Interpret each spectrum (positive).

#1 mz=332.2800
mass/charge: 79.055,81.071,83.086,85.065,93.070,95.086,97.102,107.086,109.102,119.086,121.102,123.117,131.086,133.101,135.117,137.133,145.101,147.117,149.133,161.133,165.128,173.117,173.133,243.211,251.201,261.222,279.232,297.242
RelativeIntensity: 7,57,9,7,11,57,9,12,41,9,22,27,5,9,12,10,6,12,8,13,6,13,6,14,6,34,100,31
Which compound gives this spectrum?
Ion C18H38NO4+, likely [M+NH4]+ of C18H34O4; structure open. Estimated probability 0.96. Observed at 7.9 min.
Peaks: 79.055 C6H7+; 81.071 C6H9+; 83.086 C6H11+; 85.065 C5H9O+; 93.070 C7H9+; 95.086 C7H11+; 97.102 C7H13+; 107.086 C8H11+; 109.102 C8H13+; 119.086 C9H11+; 121.102 C9H13+; 123.117 C9H15+; 131.086 C10H11+; 133.101 C10H13+; 135.117 C10H15+; 137.133 C10H17+; 145.101 C11H13+; 147.117 C11H15+; 149.133 C11H17+; 161.133 C12H17+; 165.128 C11H17O+; 173.117 C9H17O3+; 173.133 C13H17+; 243.211 C18H27+; 251.201 C16H27O2+; 261.222 C18H29O+; 279.232 C18H31O2+; 297.242 C18H33O3+

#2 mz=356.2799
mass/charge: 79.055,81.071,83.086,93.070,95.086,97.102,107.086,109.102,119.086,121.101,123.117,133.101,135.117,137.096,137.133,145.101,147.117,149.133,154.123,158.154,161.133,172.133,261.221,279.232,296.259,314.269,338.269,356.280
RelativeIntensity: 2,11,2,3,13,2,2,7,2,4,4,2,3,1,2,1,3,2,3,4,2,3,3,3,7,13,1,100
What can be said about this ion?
Composition C20H38NO4+; not identified further. Estimated probability 0.99. Observed at 7.9 min.
Peaks: 79.055 C6H7+; 81.071 C6H9+; 83.086 C6H11+; 93.070 C7H9+; 95.086 C7H11+; 97.102 C7H13+; 107.086 C8H11+; 109.102 C8H13+; 119.086 C9H11+; 121.101 C9H13+; 123.117 C9H15+; 133.101 C10H13+; 135.117 C10H15+; 137.096 C9H13O+; 137.133 C10H17+; 145.101 C11H13+; 147.117 C11H15+; 149.133 C11H17+; 154.123 C9H16NO+; 158.154 C9H20NO+; 161.133 C12H17+; 172.133 C9H18NO2+; 261.221 C18H29O+; 279.232 C18H31O2+; 296.259 C18H34NO2+; 314.269 C18H36NO3+; 338.269 C20H36NO3+; 356.280 C20H38NO4+ precursor

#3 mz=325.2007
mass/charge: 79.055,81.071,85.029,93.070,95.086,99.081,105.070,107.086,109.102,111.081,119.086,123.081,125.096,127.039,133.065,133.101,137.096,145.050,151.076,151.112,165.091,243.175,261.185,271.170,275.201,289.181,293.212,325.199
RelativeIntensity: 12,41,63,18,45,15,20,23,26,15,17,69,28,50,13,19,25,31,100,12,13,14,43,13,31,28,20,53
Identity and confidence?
Unassigned. Observed at 8.0 min.

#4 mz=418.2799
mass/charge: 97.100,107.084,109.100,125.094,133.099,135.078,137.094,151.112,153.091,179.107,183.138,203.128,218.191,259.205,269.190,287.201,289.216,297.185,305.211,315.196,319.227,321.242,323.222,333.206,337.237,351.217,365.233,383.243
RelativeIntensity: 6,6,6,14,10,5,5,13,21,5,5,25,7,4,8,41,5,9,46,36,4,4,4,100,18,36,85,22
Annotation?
Ion C21H40NO7+, likely [M+NH4]+ of C21H36O7; structure open. Estimated probability 0.95. Observed at 8.0 min.
Peaks: 151.112 C10H15O+; 153.091 C9H13O2+; 179.107 C11H15O2+; 183.138 C11H19O2+; 203.128 C10H19O4+; 218.191 C15H24N+; 259.205 C18H27O+; 269.190 C19H25O+; 287.201 C19H27O2+; 289.216 C19H29O2+; 305.211 C19H29O3+; 315.196 C20H27O3+; 319.227 C20H31O3+; 321.242 C20H33O3+; 323.222 C19H31O4+; 333.206 C20H29O4+; 337.237 C20H33O4+; 351.217 C20H31O5+; 365.233 C21H33O5+; 383.243 C21H35O6+

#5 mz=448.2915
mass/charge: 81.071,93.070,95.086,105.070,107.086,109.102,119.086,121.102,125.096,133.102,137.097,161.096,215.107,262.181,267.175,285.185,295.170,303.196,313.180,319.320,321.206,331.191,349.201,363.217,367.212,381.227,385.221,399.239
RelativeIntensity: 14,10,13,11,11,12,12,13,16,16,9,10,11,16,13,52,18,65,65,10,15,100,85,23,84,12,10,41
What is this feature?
Ion C22H42NO8+, likely [M+NH4]+ of C22H38O8; structure open. Estimated probability 0.99. Observed at 8.0 min.
Peaks: 81.071 C6H9+; 93.070 C7H9+; 95.086 C7H11+; 105.070 C8H9+; 107.086 C8H11+; 109.102 C8H13+; 119.086 C9H11+; 121.102 C9H13+; 125.096 C8H13O+; 133.102 C10H13+; 137.097 C9H13O+; 161.096 C11H13O+; 215.107 C14H15O2+; 285.185 C19H25O2+; 303.196 C19H27O3+; 321.206 C19H29O4+; 331.191 C20H27O4+; 349.201 C20H29O5+; 363.217 C21H31O5+; 367.212 C20H31O6+; 381.227 C21H33O6+; 399.239 C21H35O7+
Ranked candidates for C22H38O8 [M+NH4]+: 21% COC1OC(OC)C(O)(CCC2(C)C(C)CCC3(C)C2CC(O)C(O)C32CO2)C1O; 3% tetramethyl tetradecane-1,7,8,14-tetracarboxylate, COC(=O)CCCCCCC(C(=O)OC)C(CCCCCCC(=O)OC)C(=O)OC; 76% not listed

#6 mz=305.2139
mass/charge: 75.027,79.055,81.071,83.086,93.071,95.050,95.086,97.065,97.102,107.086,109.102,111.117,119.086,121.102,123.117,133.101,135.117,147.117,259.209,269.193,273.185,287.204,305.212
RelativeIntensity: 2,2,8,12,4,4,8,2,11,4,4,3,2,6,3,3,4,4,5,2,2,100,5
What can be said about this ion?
Ion C16H33O3S+, likely [M+H]+ of C16H32O3S; structure open. Estimated probability 0.93. Observed at 8.0 min.
Peaks: 81.071 C6H9+; 83.086 C6H11+; 95.086 C7H11+; 97.102 C7H13+; 107.086 C8H11+; 109.102 C8H13+; 121.102 C9H13+; 259.209 C15H31OS+; 287.204 C16H31O2S+

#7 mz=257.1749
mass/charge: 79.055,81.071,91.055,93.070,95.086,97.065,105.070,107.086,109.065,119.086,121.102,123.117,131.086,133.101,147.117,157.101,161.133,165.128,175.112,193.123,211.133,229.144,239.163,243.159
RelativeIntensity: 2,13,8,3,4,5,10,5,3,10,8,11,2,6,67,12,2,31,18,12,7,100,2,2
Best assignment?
Composition C14H25O4+; not identified further. Class: Fatty Acyls. Estimated probability 1.00. Observed at 8.1 min.
Peaks: 81.071 C6H9+; 91.055 C7H7+; 97.065 C6H9O+; 105.070 C8H9+; 107.086 C8H11+; 119.086 C9H11+; 121.102 C9H13+; 123.117 C9H15+; 133.101 C10H13+; 147.117 C11H15+; 157.101 C12H13+; 165.128 C11H17O+; 175.112 C12H15O+; 193.123 C12H17O2+; 211.133 C12H19O3+; 229.144 C12H21O4+

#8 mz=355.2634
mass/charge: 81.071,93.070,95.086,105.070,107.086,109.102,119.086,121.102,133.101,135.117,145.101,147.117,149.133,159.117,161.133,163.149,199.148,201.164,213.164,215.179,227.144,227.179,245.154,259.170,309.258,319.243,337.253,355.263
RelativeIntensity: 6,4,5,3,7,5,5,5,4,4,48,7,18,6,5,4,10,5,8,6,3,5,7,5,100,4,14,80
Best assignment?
Composition C24H35O2+; not identified further. Class: Steroids and steroid derivatives. Possibly formed in the source. Estimated probability 1.00. Observed at 8.1 min.
Peaks: 81.071 C6H9+; 95.086 C7H11+; 107.086 C8H11+; 109.102 C8H13+; 119.086 C9H11+; 121.102 C9H13+; 145.101 C11H13+; 147.117 C11H15+; 149.133 C11H17+; 159.117 C12H15+; 161.133 C12H17+; 199.148 C15H19+; 201.164 C15H21+; 213.164 C16H21+; 215.179 C16H23+; 227.179 C17H23+; 245.154 C16H21O2+; 259.170 C17H23O2+; 309.258 C23H33+; 319.243 C24H31+; 337.253 C24H33O+; 355.263 C24H35O2+ precursor

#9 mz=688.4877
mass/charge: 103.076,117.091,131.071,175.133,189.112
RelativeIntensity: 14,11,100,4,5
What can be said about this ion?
Ion C33H70NO13+, likely [M+NH4]+ of C33H66O13; structure open. Estimated probability 0.98. Observed at 8.1 min.
Peaks: 103.076 C5H11O2+; 117.091 C6H13O2+; 131.071 C6H11O3+; 189.112 C9H17O4+
Ranked candidates for C33H66O13 [M+NH4]+: 12% CC(O)COC(C)COC(C)COC(C)COC(C)COC(C)COC(C)COC(C)COC(C)COC(C)COC(C)C(=O)O (in silico); 6% CC(O)COC(C)COC(C)COC(C)COC(C)COC(C)COC(C)COC(C)COC(C)COC(C)COCCC(=O)O; 82% not listed

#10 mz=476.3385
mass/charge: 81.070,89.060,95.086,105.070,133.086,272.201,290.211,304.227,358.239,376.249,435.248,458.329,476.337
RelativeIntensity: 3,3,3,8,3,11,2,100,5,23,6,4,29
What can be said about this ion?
Precursor ion composition C28H46NO5+; no structure assigned. Observed at 8.1 min.
Peaks: 105.070 C8H9+; 272.201 C18H26NO+; 304.227 C19H30NO2+; 358.239 C22H32NO3+; 376.249 C22H34NO4+; 458.329 C28H44NO4+; 476.337 C28H46NO5+ precursor

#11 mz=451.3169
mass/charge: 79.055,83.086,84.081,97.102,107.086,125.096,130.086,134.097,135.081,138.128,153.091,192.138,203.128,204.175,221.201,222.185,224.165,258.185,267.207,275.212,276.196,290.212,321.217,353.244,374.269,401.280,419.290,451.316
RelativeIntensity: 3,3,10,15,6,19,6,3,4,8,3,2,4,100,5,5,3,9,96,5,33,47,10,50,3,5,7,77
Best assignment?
Ion C25H43N2O5+, likely [M+H]+ of C25H42N2O5; structure open. Estimated probability 0.74. Observed at 8.2 min.
Peaks: 84.081 C5H10N+; 97.102 C7H13+; 107.086 C8H11+; 125.096 C8H13O+; 130.086 C6H12NO2+; 135.081 C9H11O+; 138.128 C9H16N+; 204.175 C14H22N+; 221.201 C14H25N2+; 222.185 C14H24NO+; 258.185 C17H24NO+; 267.207 C15H27N2O2+; 275.212 C17H27N2O+; 276.196 C17H26NO2+; 290.212 C18H28NO2+; 321.217 C18H29N2O3+; 353.244 C19H33N2O4+; 401.280 C24H37N2O3+; 419.290 C24H39N2O4+; 451.316 C25H43N2O5+ precursor

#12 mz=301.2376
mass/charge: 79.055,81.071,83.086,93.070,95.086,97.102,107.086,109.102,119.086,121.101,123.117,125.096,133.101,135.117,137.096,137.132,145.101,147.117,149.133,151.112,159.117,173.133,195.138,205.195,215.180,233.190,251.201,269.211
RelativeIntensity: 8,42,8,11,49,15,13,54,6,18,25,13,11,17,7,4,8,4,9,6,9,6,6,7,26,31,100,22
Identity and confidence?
Ion C17H33O4+, likely [M+H]+ of C17H32O4; structure open. Class: Fatty Acyls. Estimated probability 0.99. Observed at 8.2 min.
Peaks: 79.055 C6H7+; 81.071 C6H9+; 83.086 C6H11+; 93.070 C7H9+; 95.086 C7H11+; 97.102 C7H13+; 107.086 C8H11+; 109.102 C8H13+; 119.086 C9H11+; 121.101 C9H13+; 123.117 C9H15+; 125.096 C8H13O+; 133.101 C10H13+; 135.117 C10H15+; 137.096 C9H13O+; 137.132 C10H17+; 145.101 C11H13+; 147.117 C11H15+; 149.133 C11H17+; 151.112 C10H15O+; 159.117 C12H15+; 205.195 C15H25+; 215.180 C16H23+; 233.190 C16H25O+; 251.201 C16H27O2+; 269.211 C16H29O3+
Ranked candidates for C17H32O4 [M+H]+: 32% methyl 16-hydroxy-9-oxohexadecanoate, COC(=O)CCCCCCCC(=O)CCCCCCCO; 3% 16-methoxy-16-oxohexadecanoic acid, COC(=O)CCCCCCCCCCCCCCC(=O)O; 3% methyl 16-hydroxy-8-oxohexadecanoate, COC(=O)CCCCCCC(=O)CCCCCCCCO; 62% not listed

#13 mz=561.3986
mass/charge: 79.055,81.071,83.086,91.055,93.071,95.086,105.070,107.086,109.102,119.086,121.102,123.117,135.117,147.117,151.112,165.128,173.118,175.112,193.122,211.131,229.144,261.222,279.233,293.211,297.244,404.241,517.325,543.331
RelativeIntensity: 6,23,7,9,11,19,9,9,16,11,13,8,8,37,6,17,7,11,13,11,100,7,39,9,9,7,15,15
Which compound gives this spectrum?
Ion C30H57O9+, likely [M+H]+ of C30H56O9; structure open. Estimated probability 0.92. Observed at 8.2 min.
Peaks: 79.055 C6H7+; 81.071 C6H9+; 83.086 C6H11+; 91.055 C7H7+; 93.071 C7H9+; 95.086 C7H11+; 105.070 C8H9+; 107.086 C8H11+; 109.102 C8H13+; 119.086 C9H11+; 121.102 C9H13+; 123.117 C9H15+; 135.117 C10H15+; 147.117 C11H15+; 151.112 C10H15O+; 165.128 C11H17O+; 173.118 C9H17O3+; 175.112 C12H15O+; 193.122 C12H17O2+; 229.144 C12H21O4+; 261.222 C18H29O+; 279.233 C18H31O2+; 293.211 C18H29O3+; 297.244 C18H33O3+

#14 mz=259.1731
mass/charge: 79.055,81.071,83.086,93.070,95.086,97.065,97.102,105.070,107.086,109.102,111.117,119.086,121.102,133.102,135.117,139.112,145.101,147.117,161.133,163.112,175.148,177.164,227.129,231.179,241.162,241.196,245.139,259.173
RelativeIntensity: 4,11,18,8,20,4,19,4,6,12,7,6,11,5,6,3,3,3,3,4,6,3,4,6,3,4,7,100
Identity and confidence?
Composition C14H27O2S+; not identified further. Estimated probability 0.97. Observed at 8.3 min.
Peaks: 79.055 C6H7+; 81.071 C6H9+; 83.086 C6H11+; 93.070 C7H9+; 95.086 C7H11+; 97.065 C6H9O+; 97.102 C7H13+; 105.070 C8H9+; 107.086 C8H11+; 109.102 C8H13+; 111.117 C8H15+; 119.086 C9H11+; 121.102 C9H13+; 133.102 C10H13+; 135.117 C10H15+; 139.112 C9H15O+; 145.101 C11H13+; 147.117 C11H15+; 161.133 C12H17+; 163.112 C11H15O+; 175.148 C13H19+; 177.164 C13H21+; 231.179 C13H27OS+; 241.162 C14H25OS+; 259.173 C14H27O2S+ precursor

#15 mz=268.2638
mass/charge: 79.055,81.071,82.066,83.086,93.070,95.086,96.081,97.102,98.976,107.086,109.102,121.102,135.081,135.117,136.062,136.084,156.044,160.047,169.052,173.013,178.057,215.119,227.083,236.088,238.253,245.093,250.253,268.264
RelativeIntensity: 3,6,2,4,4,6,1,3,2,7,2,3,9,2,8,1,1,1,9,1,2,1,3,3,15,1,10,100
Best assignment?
Composition C17H34NO+; not identified further. Estimated probability 1.00. Observed at 8.3 min.
Peaks: 79.055 C6H7+; 81.071 C6H9+; 82.066 C5H8N+; 83.086 C6H11+; 93.070 C7H9+; 95.086 C7H11+; 96.081 C6H10N+; 97.102 C7H13+; 107.086 C8H11+; 109.102 C8H13+; 121.102 C9H13+; 135.117 C10H15+; 238.253 C16H32N+; 250.253 C17H32N+; 268.264 C17H34NO+ precursor

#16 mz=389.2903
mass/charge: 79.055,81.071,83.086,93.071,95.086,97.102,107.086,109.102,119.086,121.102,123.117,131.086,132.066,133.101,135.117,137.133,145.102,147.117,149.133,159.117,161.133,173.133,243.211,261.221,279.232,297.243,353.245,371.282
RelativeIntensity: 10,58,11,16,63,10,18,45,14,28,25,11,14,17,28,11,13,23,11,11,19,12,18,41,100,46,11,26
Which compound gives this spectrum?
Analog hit: MG 18:2 | [M+H]+ | delta +34.0055 | +H2O2. (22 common, 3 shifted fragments) So [M+H]+ of C21H40O6. Treat the relationship as a lead only. Observed at 8.3 min.
Peaks: 79.055 C6H7+; 81.071 C6H9+; 83.086 C6H11+; 93.071 C7H9+; 95.086 C7H11+; 97.102 C7H13+; 107.086 C8H11+; 109.102 C8H13+; 119.086 C9H11+; 121.102 C9H13+; 123.117 C9H15+; 131.086 C10H11+; 133.101 C10H13+; 135.117 C10H15+; 137.133 C10H17+; 147.117 C11H15+; 149.133 C11H17+; 161.133 C12H17+; 279.232 C18H31O2+; 297.243 C18H33O3+; 371.282 C21H39O5+

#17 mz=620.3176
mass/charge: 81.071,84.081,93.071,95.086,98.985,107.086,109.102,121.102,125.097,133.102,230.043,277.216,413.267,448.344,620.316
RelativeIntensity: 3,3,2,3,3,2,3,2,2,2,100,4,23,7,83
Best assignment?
Unassigned. Observed at 8.4 min.

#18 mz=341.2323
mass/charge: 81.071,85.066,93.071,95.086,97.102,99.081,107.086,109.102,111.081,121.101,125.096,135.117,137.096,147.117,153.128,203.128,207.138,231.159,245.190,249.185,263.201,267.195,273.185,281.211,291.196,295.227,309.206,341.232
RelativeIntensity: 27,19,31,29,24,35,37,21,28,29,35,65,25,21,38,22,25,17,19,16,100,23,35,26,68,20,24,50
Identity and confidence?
Ion formula probably C19H33O5+. Estimated probability 0.78. Observed at 8.4 min.
Peaks: 81.071 C6H9+; 85.066 C5H9O+; 93.071 C7H9+; 95.086 C7H11+; 97.102 C7H13+; 99.081 C6H11O+; 107.086 C8H11+; 109.102 C8H13+; 111.081 C7H11O+; 121.101 C9H13+; 125.096 C8H13O+; 135.117 C10H15+; 137.096 C9H13O+; 147.117 C11H15+; 153.128 C10H17O+; 203.128 C10H19O4+; 207.138 C13H19O2+; 231.159 C12H23O4+; 245.190 C17H25O+; 249.185 C16H25O2+; 263.201 C17H27O2+; 267.195 C16H27O3+; 273.185 C18H25O2+; 281.211 C17H29O3+; 291.196 C18H27O3+; 295.227 C18H31O3+; 309.206 C18H29O4+; 341.232 C19H33O5+ precursor

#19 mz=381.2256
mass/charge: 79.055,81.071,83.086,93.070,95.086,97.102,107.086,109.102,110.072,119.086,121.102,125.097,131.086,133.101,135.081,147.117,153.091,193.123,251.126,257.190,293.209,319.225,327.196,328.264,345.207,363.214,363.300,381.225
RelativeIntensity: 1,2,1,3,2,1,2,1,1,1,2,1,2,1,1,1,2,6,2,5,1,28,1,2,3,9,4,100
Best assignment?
Ion C19H34NaO6+, likely [M+Na]+ of C19H34O6; structure open. Estimated probability 0.94. Observed at 8.4 min.
Peaks: 79.055 C6H7+; 81.071 C6H9+; 83.086 C6H11+; 93.070 C7H9+; 95.086 C7H11+; 97.102 C7H13+; 107.086 C8H11+; 109.102 C8H13+; 119.086 C9H11+; 121.102 C9H13+; 125.097 C8H13O+; 131.086 C10H11+; 133.101 C10H13+; 135.081 C9H11O+; 147.117 C11H15+; 153.091 C9H13O2+; 193.123 C12H17O2+; 251.126 C12H20NaO4+; 293.209 C16H30NaO3+; 319.225 C18H32NaO3+; 363.214 C19H32NaO5+; 381.225 C19H34NaO6+ precursor

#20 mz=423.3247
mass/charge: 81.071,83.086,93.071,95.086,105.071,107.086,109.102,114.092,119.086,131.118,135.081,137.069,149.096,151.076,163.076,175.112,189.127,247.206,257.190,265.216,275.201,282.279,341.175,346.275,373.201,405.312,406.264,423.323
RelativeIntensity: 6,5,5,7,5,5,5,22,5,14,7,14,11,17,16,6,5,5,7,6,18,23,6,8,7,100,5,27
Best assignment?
Composition C24H43N2O4+; not identified further. Estimated probability 0.92. Observed at 8.5 min.
Peaks: 81.071 C6H9+; 83.086 C6H11+; 93.071 C7H9+; 95.086 C7H11+; 105.071 C8H9+; 107.086 C8H11+; 109.102 C8H13+; 114.092 C6H12NO+; 119.086 C9H11+; 131.118 C6H15N2O+; 135.081 C9H11O+; 149.096 C10H13O+; 151.076 C9H11O2+; 163.076 C10H11O2+; 175.112 C12H15O+; 189.127 C13H17O+; 247.206 C17H27O+; 265.216 C17H29O2+; 275.201 C18H27O2+; 282.279 C18H36NO+; 346.275 C22H36NO2+; 405.312 C24H41N2O3+; 423.323 C24H43N2O4+ precursor

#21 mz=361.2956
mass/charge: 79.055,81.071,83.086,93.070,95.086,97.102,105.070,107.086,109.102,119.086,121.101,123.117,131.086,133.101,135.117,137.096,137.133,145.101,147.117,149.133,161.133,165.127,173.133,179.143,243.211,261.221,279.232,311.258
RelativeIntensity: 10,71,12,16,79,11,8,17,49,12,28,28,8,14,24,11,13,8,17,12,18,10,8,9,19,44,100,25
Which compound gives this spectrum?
Ion C20H41O5+, likely [M+H]+ of C20H40O5; structure open. Class: Fatty Acyls. Estimated probability 0.99. Observed at 8.5 min.
Peaks: 79.055 C6H7+; 81.071 C6H9+; 83.086 C6H11+; 93.070 C7H9+; 95.086 C7H11+; 97.102 C7H13+; 105.070 C8H9+; 107.086 C8H11+; 109.102 C8H13+; 119.086 C9H11+; 121.101 C9H13+; 123.117 C9H15+; 131.086 C10H11+; 133.101 C10H13+; 135.117 C10H15+; 137.096 C9H13O+; 137.133 C10H17+; 145.101 C11H13+; 147.117 C11H15+; 149.133 C11H17+; 161.133 C12H17+; 165.127 C11H17O+; 173.133 C13H17+; 179.143 C12H19O+; 243.211 C18H27+; 261.221 C18H29O+; 279.232 C18H31O2+; 311.258 C19H35O3+

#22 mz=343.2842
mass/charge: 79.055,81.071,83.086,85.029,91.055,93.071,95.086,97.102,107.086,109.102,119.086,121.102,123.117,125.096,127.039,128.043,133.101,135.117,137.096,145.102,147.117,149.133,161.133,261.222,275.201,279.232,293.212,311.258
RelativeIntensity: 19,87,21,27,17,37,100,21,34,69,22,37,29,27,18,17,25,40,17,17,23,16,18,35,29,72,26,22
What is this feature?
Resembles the [M+H]+ spectrum of 8-hydroxy-8-(3-octyloxiran-2-yl)octanoic acid (CCCCCCCCC1OC1C(O)CCCCCCC(=O)O, m/z 315.2530); the precursor differs by +C2H4. (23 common, 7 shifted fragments) So [M+H]+ of C20H38O4. The scaffold is a hypothesis. Observed at 8.5 min.
Peaks: 79.055 C6H7+; 81.071 C6H9+; 83.086 C6H11+; 91.055 C7H7+; 93.071 C7H9+; 95.086 C7H11+; 97.102 C7H13+; 107.086 C8H11+; 109.102 C8H13+; 119.086 C9H11+; 121.102 C9H13+; 123.117 C9H15+; 125.096 C8H13O+; 133.101 C10H13+; 135.117 C10H15+; 137.096 C9H13O+; 145.102 C11H13+; 147.117 C11H15+; 149.133 C11H17+; 161.133 C12H17+; 261.222 C18H29O+; 279.232 C18H31O2+

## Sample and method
Source: Mus musculus
Instrument: Q Exactive
Preparation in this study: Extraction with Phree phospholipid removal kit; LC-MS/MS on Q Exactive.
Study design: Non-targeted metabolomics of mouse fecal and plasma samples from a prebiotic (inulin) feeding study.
Treatment: inulin prebiotic
Extract: Phree phospholipid removal kit
Material: feces
Title: Plasma and Fecal Samples
MassIVE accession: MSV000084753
